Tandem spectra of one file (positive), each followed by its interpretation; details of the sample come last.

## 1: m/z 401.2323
abundant, >30%: 149.096 153.091 [C9H13O2+] 95.049 [C6H7O+] 135.080 121.101
less abundant, 5-30%: 107.086 [C8H11+] 131.085 [C10H11+] 93.070 [C7H9+] 111.081 [C7H11O+] 121.065 [C8H9O+] 205.122 [C13H17O2+] 301.179 [C19H25O3+] 147.080 [C10H11O+] 189.127 [C13H17O+]
Call: Composition C24H33O5+; not identified further. (p = 1.00). RT 7.9 min.

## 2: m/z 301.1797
abundant, >30%: 149.096 153.091 [C9H13O2+] 301.179 [precursor] 111.081 [C7H11O+] 135.080 121.101 121.065 [C8H9O+] 93.070 [C7H9+] 107.086 [C8H11+] 95.049 [C6H7O+]
less abundant, 5-30%: 205.122 [C13H17O2+] 147.080 [C10H11O+] 131.085 [C10H11+] 123.080
Call: Composition C19H25O3+; not identified further. (p = 1.00). RT 7.9 min.

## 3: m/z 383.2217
abundant, >30%: 95.050 [C6H7O+] 383.223 [precursor] 157.101 [C12H13+] 153.091 [C9H13O2+] 109.065 [C7H9O+] 149.096 145.101 171.117 [C13H15+] 121.065 [C8H9O+] 133.101 365.211 [C24H29O3+] 147.080 [C10H11O+] 169.101 [C13H13+] 187.112 [C13H15O+]
Call: Composition C24H31O4+; not identified further. (p = 1.00). RT 7.9 min.

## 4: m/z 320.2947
abundant, >30%: 320.295 [precursor] 91.055 [C7H7+]
less abundant, 5-30%: 228.232 [C14H30NO+]
low abundance, <5%: 212.237 [C14H30N+] 210.221 302.182 303.159
Call: Composition C21H38NO+; not identified further. Likely class: Benzene and substituted derivatives. (p = 1.00). RT 7.9 min.
Ranked candidates for C21H38NO [M]+: benzyl-(2-hydroxydodecyl)-dimethylazanium, CCCCCCCCCCC(O)C[N+](C)(C)Cc1ccccc1: 0.18 | benzyl-(12-hydroxydodecyl)-dimethylazanium, C[N+](C)(CCCCCCCCCCCCO)Cc1ccccc1: 0.12 | benzyl-(11-hydroxydodecyl)-dimethylazanium, CC(O)CCCCCCCCCC[N+](C)(C)Cc1ccccc1: 0.05 | something else: 0.65

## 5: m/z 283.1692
abundant, >30%: 283.168 [precursor] 199.112 [C14H15O+]
less abundant, 5-30%: 213.127 [C15H17O+] 171.117 [C13H15+] 210.121 255.174 [C18H23O+] 195.117 [C15H15+] 125.096 [C8H13O+] 107.086 [C8H11+] 157.101 [C12H13+] 237.164 [C18H21+] 109.065 [C7H9O+] 227.107 [C15H15O2+] 119.086 [C9H11+]
Call: Composition C19H23O2+; not identified further. (p = 1.00). RT 7.9 min.

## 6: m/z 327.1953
abundant, >30%: 327.195 [precursor] 309.184 [C21H25O2+] 95.050 [C6H7O+]
less abundant, 5-30%: 225.127 [C16H17O+] 121.101 207.117 [C16H15+] 197.132 [C15H17+] 157.101 [C12H13+] 149.096 253.122 [C17H17O2+] 83.050 [C5H7O+] 159.080 [C11H11O+] 173.096 [C12H13O+] 167.107 [C10H15O2+]
Call: Composition C21H27O3+; not identified further. (p = 1.00). RT 7.9 min.

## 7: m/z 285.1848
abundant, >30%: 95.050 [C6H7O+]
less abundant, 5-30%: 285.185 [precursor] 190.135 [C13H18O+•] 175.112 [C12H15O+] 189.127 [C13H17O+] 133.101 109.065 [C7H9O+] 119.086 [C9H11+] 183.117 [C14H15+] 159.117 [C12H15+] 149.096 201.128 [C14H17O+] 161.132 [C12H17+] 197.133 [C15H17+]
Call: Composition C19H25O2+; not identified further. (p = 1.00). RT 7.9 min.

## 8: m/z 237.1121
abundant, >30%: 151.075 [C9H11O2+] 163.075 [C10H11O2+] 123.081
less abundant, 5-30%: 237.112 [precursor] 153.091 [C9H13O2+] 95.086 [C7H11+] 107.086 [C8H11+] 177.127 105.070 [C8H9+] 149.096 121.101 109.065 [C7H9O+] 83.050 [C5H7O+] 177.091 [C11H13O2+]
Call: Composition C13H17O4+; not identified further. (p = 1.00). RT 7.9 min.

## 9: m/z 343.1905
abundant, >30%: 243.138 [C16H19O2+] 215.143 [C15H19O+] 173.096 [C12H13O+] 173.132 [C13H17+] 131.086 [C10H11+] 159.080 [C11H11O+] 119.086 [C9H11+]
less abundant, 5-30%: 123.081 157.101 [C12H13+] 343.192 [precursor] 83.050 [C5H7O+] 145.101 153.091 [C9H13O2+] 244.145 [C16H20O2+•]
Call: Composition C21H27O4+; not identified further. (p = 1.00). RT 8.0 min.

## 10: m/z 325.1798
abundant, >30%: 325.179 [precursor] 289.158 [C21H21O+] 274.135 [C20H18O+•] 223.112 [C16H15O+] 209.096 [C15H13O+] 283.169 [C19H23O2+]
less abundant, 5-30%: 261.164 [C20H21+] 282.161 [C19H22O2+•] 83.050 [C5H7O+] 239.143 [C17H19O+] 181.101 [C14H13+] 225.127 [C16H17O+] 199.112 [C14H15O+] 137.096 [C9H13O+]
Call: Composition C21H25O3+; not identified further. (p = 0.98). RT 8.0 min.

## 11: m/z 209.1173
abundant, >30%: 191.107 [C12H15O2+] 209.117 [precursor] 167.107 [C10H15O2+]
less abundant, 5-30%: 163.112 [C11H15O+] 131.086 [C10H11+] 123.081 149.096 177.091 [C11H13O2+] 159.080 [C11H11O+] 107.086 [C8H11+] 135.080 151.075 [C9H11O2+] 121.101 109.065 [C7H9O+]
Call: Composition C12H17O3+; not identified further. (p = 1.00). RT 8.0 min.

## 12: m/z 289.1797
abundant, >30%: 137.096 [C9H13O+] 121.065 [C8H9O+] 135.080 153.091 [C9H13O2+] 95.086 [C7H11+] 205.122 [C13H17O2+] 93.070 [C7H9+]
less abundant, 5-30%: 111.081 [C7H11O+] 229.158 [C16H21O+] 289.179 [precursor] 149.096 145.101 107.086 [C8H11+] 109.065 [C7H9O+]
Call: Composition C18H25O3+; not identified further. (p = 1.00). RT 8.0 min.

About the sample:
Source given for the study: Bacillariophyta
Mass spectrometer: Q Exactive
Preparation in this study: Culture extracts concentrated by PPL solid-phase extraction; analysed on a Q Exactive LC-MS.
Extract: PPL solid-phase extraction
Project: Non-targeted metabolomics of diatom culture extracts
